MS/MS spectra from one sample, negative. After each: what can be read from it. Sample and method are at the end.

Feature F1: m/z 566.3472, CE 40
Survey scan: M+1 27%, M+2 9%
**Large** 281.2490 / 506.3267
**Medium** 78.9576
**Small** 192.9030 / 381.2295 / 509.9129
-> lysophosphatidylcholine; LPC 18:1; C26H52NO7P; [M+HCOO]-. RT 1.5 min.
Assigned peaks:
281.2490 = C18H33O2-

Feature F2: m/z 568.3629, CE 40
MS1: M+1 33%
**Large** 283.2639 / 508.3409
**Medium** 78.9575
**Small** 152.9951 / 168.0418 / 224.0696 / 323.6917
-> [M+HCOO]- of LPC 18:0, C26H54NO7P (rule-based lipid annotation). Branching and the place of the chain on the backbone are not determined. RT 2.1 min.
Assigned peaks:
224.0696 = C7H15NO5P-
283.2639 = C18H35O2-
508.3409 = C25H51NO7P- (C2H4O2 lost)

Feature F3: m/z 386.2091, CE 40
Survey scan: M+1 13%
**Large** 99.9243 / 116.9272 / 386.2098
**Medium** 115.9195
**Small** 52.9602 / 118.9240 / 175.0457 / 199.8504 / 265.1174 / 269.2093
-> Unknown. RT 3.8 min.

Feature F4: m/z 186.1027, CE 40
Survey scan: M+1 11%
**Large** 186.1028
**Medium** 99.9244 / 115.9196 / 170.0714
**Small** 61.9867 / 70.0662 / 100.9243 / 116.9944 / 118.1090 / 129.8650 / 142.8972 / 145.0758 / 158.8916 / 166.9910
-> Not annotated. RT 3.9 min.

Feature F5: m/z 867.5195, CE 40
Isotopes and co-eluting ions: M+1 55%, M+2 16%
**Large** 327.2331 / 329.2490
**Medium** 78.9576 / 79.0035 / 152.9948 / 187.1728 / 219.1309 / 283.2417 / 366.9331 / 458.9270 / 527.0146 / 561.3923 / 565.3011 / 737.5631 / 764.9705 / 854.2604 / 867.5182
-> Lipid: PG 22:5_22:6 (C50H77O10P, [M-H]-). RT 4.1 min.
Assigned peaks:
79.0035 = CH3O4-
152.9948 = C3H6O5P-
327.2331 = C22H31O2-
329.2490 = C22H33O2-
561.3923 = C30H58O7P-
867.5182 = C50H76O10P- (precursor)

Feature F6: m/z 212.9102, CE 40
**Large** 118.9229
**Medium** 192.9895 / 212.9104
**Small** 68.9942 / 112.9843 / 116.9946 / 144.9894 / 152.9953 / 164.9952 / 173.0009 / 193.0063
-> Unassigned. RT 4.6 min.

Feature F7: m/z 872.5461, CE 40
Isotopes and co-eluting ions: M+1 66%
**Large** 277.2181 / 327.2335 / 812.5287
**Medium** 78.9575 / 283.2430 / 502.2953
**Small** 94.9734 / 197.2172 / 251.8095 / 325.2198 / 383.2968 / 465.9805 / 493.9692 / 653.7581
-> Likely formula C48H78NO8P ([M+HCOO]-, ion C49H79NO10P-). RT 4.7 min.
Assigned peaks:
283.2430 = C21H31-
327.2335 = C22H31O2-
502.2953 = C32H40NO4-

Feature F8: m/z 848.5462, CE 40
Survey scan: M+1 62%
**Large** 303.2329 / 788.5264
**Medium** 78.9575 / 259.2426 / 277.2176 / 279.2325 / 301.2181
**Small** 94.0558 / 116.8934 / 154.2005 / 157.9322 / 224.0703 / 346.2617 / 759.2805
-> phosphatidylcholine; PC 38:7; C46H78NO8P; [M+HCOO]-. Only the total of carbons and double bonds is known. RT 4.7 min.
Assigned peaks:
259.2426 = C19H31-
277.2176 = C18H29O2-
279.2325 = C18H31O2-
303.2329 = C20H31O2-

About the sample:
Sample origin: Mus musculus
Instrument: Thermo Q Exactive Plus Orbitrap
Preparation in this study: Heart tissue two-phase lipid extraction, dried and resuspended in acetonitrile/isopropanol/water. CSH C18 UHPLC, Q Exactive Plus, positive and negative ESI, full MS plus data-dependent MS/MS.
Genotype: Fgf21 floxed control (wild type)
Material: heart
Treatment: sham surgery (control)
Time: 3 days post-surgery
Method: negative ion mode, reversed phase C18
Project: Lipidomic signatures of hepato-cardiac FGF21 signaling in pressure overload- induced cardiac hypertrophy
